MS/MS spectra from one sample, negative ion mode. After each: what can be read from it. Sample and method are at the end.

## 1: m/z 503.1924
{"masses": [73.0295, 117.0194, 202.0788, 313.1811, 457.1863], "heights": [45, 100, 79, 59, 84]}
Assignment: Composition C26H31O10-; not identified further. Confidence 1.00.
Fragment ions: 73.0295: C3H5O2- | 117.0194: C4H5O4- | 313.1811: C20H25O3- (loss of C6H6O7) | 457.1863: C25H29O8- (loss of CH2O2)

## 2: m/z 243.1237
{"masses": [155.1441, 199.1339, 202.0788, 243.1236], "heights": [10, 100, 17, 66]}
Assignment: Likely formula C12H20O5 ([M-H]-, ion C12H19O5-). Confidence 0.94.
Fragment ions: 155.1441: C10H19O- (loss of C2O4) | 199.1339: C11H19O3- (loss of CO2) | 243.1236: C12H19O5- (precursor)

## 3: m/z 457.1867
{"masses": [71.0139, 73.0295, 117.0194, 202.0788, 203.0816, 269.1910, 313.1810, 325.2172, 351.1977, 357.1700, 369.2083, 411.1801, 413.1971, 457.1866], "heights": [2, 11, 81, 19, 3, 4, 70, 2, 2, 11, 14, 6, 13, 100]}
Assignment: Composition C25H29O8-; not identified further. Confidence 0.98.
Fragment ions: 73.0295: C3H5O2- | 117.0194: C4H5O4- | 269.1910: C19H25O- (loss of C6H4O7) | 313.1810: C20H25O3- (loss of C5H4O5) | 357.1700: C21H25O5- (loss of C4H4O3) | 369.2083: C23H29O4- (loss of C2O4) | 413.1971: C24H29O6- (loss of CO2) | 457.1866: C25H29O8- (precursor)

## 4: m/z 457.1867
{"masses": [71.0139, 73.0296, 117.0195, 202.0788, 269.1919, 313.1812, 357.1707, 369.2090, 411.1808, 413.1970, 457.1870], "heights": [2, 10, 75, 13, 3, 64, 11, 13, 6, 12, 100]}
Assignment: Composition C25H29O8-; not identified further. Confidence 0.98.
Fragment ions: 73.0296: C3H5O2- | 117.0195: C4H5O4- | 269.1919: C19H25O- (loss of C6H4O7) | 313.1812: C20H25O3- (loss of C5H4O5) | 357.1707: C21H25O5- (loss of C4H4O3) | 411.1808: C24H27O6- (loss of CH2O2) | 413.1970: C24H29O6- (loss of CO2) | 457.1870: C25H29O8- (precursor)

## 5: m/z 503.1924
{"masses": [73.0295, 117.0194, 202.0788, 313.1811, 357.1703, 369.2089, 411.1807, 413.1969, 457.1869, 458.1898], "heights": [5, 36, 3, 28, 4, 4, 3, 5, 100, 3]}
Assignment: Composition C26H31O10-; not identified further. Confidence 1.00.
Fragment ions: 73.0295: C3H5O2- | 117.0194: C4H5O4- | 313.1811: C20H25O3- (loss of C6H6O7) | 413.1969: C24H29O6- (loss of C2H2O4) | 457.1869: C25H29O8- (loss of CH2O2)

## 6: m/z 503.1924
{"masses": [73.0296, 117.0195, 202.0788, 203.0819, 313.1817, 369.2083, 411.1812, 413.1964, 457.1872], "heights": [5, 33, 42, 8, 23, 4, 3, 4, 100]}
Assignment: Composition C26H31O10-; not identified further. Confidence 1.00.
Fragment ions: 73.0296: C3H5O2- | 117.0195: C4H5O4- | 313.1817: C20H25O3- (loss of C6H6O7) | 369.2083: C23H29O4- (loss of C3H2O6) | 413.1964: C24H29O6- (loss of C2H2O4) | 457.1872: C25H29O8- (loss of CH2O2)

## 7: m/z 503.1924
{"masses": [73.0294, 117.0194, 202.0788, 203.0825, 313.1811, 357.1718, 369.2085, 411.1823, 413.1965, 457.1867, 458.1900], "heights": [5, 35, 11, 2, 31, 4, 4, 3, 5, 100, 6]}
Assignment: Composition C26H31O10-; not identified further. Confidence 1.00.
Fragment ions: 73.0294: C3H5O2- | 117.0194: C4H5O4- | 313.1811: C20H25O3- (loss of C6H6O7) | 413.1965: C24H29O6- (loss of C2H2O4) | 457.1867: C25H29O8- (loss of CH2O2)

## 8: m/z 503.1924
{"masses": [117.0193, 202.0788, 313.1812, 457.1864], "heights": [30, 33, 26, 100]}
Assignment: Composition C26H31O10-; not identified further. Confidence 1.00.
Fragment ions: 117.0193: C4H5O4- | 313.1812: C20H25O3- (loss of C6H6O7) | 457.1864: C25H29O8- (loss of CH2O2)

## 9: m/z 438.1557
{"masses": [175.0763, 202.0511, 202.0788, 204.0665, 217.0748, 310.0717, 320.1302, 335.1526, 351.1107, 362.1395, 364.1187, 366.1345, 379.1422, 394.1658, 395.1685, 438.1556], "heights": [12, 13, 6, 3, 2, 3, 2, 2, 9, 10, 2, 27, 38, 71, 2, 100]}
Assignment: Composition C24H24NO7-; not identified further. Confidence 0.98.
Fragment ions: 175.0763: C11H11O2- | 202.0511: C11H8NO3- | 204.0665: C11H10NO3- | 351.1107: C20H17NO5-• | 362.1395: C22H20NO4- (loss of C2H4O3) | 366.1345: C21H20NO5- (loss of C3H4O2) | 379.1422: C22H21NO5-• | 394.1658: C23H24NO5- (loss of CO2) | 438.1556: C24H24NO7- (precursor)

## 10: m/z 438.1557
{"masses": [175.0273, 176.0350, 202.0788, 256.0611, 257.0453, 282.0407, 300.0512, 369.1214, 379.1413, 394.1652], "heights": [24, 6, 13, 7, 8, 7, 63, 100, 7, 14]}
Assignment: Composition C24H24NO7-; not identified further. Confidence 0.95.
Fragment ions: 175.0273: C9H5NO3-• | 176.0350: C9H6NO3- | 256.0611: C14H10NO4- (loss of C10H14O3) | 257.0453: C14H9O5- (loss of C10H15NO2) | 282.0407: C15H8NO5- (loss of C9H16O2) | 300.0512: C15H10NO6- (loss of C9H14O) | 369.1214: C20H19NO6-• | 394.1652: C23H24NO5- (loss of CO2)

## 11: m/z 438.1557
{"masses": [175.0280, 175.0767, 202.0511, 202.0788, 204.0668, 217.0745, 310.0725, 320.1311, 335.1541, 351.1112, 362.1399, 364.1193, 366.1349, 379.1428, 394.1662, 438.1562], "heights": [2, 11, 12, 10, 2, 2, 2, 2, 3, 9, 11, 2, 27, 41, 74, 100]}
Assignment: Composition C24H24NO7-; not identified further. Confidence 0.98.
Fragment ions: 175.0767: C11H11O2- | 202.0511: C11H8NO3- | 351.1112: C20H17NO5-• | 362.1399: C22H20NO4- (loss of C2H4O3) | 366.1349: C21H20NO5- (loss of C3H4O2) | 379.1428: C22H21NO5-• | 394.1662: C23H24NO5- (loss of CO2) | 438.1562: C24H24NO7- (precursor)

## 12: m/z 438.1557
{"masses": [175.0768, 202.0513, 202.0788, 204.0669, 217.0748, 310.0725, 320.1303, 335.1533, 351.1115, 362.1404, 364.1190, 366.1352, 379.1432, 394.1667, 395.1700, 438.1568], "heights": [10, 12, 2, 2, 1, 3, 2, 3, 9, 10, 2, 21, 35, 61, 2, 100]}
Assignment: Composition C24H24NO7-; not identified further. Confidence 0.98.
Fragment ions: 175.0768: C11H11O2- | 202.0513: C11H8NO3- | 310.0725: C17H12NO5- (loss of C7H12O2) | 351.1115: C20H17NO5-• | 362.1404: C22H20NO4- (loss of C2H4O3) | 366.1352: C21H20NO5- (loss of C3H4O2) | 379.1432: C22H21NO5-• | 394.1667: C23H24NO5- (loss of CO2) | 438.1568: C24H24NO7- (precursor)

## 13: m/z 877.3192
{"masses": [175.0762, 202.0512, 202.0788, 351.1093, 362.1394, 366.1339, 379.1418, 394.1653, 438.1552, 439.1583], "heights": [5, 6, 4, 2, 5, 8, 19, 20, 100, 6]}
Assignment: Unknown.

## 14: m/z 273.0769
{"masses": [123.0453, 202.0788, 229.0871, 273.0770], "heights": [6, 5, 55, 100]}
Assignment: Likely formula C15H14O5 ([M-H]-, ion C15H13O5-). Confidence 1.00.
Fragment ions: 123.0453: C7H7O2- (loss of C8H6O3) | 229.0871: C14H13O3- (loss of CO2) | 273.0770: C15H13O5- (precursor)
Structure candidates for C15H14O5 [M-H]-, most likely first: 0.28 10-deoxygerfelin, Cc1cc(O)cc(Oc2cc(C)c(C(=O)O)c(O)c2)c1 | 0.72 something else

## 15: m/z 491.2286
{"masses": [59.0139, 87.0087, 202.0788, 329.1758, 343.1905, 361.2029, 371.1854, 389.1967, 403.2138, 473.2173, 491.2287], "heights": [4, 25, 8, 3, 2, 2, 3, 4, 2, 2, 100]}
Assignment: Likely formula C26H36O9 ([M-H]-, ion C26H35O9-). Confidence 0.86.
Fragment ions: 59.0139: C2H3O2- | 87.0087: C3H3O3- | 329.1758: C20H25O4- (loss of C6H10O5) | 361.2029: C21H29O5- (loss of C5H6O4) | 371.1854: C22H27O5- (loss of C4H8O4) | 389.1967: C22H29O6- (loss of C4H6O3) | 403.2138: C23H31O6- (loss of C3H4O3) | 473.2173: C26H33O8- (loss of H2O) | 491.2287: C26H35O9- (precursor)

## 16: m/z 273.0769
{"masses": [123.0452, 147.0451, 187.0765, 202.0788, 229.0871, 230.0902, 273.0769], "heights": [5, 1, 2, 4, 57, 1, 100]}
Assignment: Likely formula C15H14O5 ([M-H]-, ion C15H13O5-). Confidence 1.00.
Fragment ions: 123.0452: C7H7O2- (loss of C8H6O3) | 229.0871: C14H13O3- (loss of CO2) | 273.0769: C15H13O5- (precursor)
Structure candidates for C15H14O5 [M-H]-, most likely first: 0.28 10-deoxygerfelin, Cc1cc(O)cc(Oc2cc(C)c(C(=O)O)c(O)c2)c1 | 0.72 something else

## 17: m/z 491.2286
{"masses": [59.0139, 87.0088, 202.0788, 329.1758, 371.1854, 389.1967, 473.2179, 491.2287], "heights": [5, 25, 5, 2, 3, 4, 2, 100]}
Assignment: Likely formula C26H36O9 ([M-H]-, ion C26H35O9-). Confidence 0.87.
Fragment ions: 59.0139: C2H3O2- | 87.0088: C3H3O3- | 329.1758: C20H25O4- (loss of C6H10O5) | 371.1854: C22H27O5- (loss of C4H8O4) | 389.1967: C22H29O6- (loss of C4H6O3) | 473.2179: C26H33O8- (loss of H2O) | 491.2287: C26H35O9- (precursor)

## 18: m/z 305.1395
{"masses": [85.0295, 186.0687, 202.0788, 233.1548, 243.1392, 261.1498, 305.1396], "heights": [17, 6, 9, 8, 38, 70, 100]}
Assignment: Likely formula C17H22O5 ([M-H]-, ion C17H21O5-). Confidence 1.00.
Fragment ions: 85.0295: C4H5O2- | 233.1548: C15H21O2- (loss of C2O3) | 243.1392: C16H19O2- (loss of CH2O3) | 261.1498: C16H21O3- (loss of CO2) | 305.1396: C17H21O5- (precursor)
Structure candidates for C17H22O5 [M-H]-, most likely first: 0.33 Tenulin, CC1CC2OC(=O)C3(C)C2C(OC3(C)O)C2(C)C(=O)C=CC12 | 0.05 C=C1OC(=O)C2=C1CC(=CC)C(O)CC(=O)C(O)C2CCC | 0.62 something else
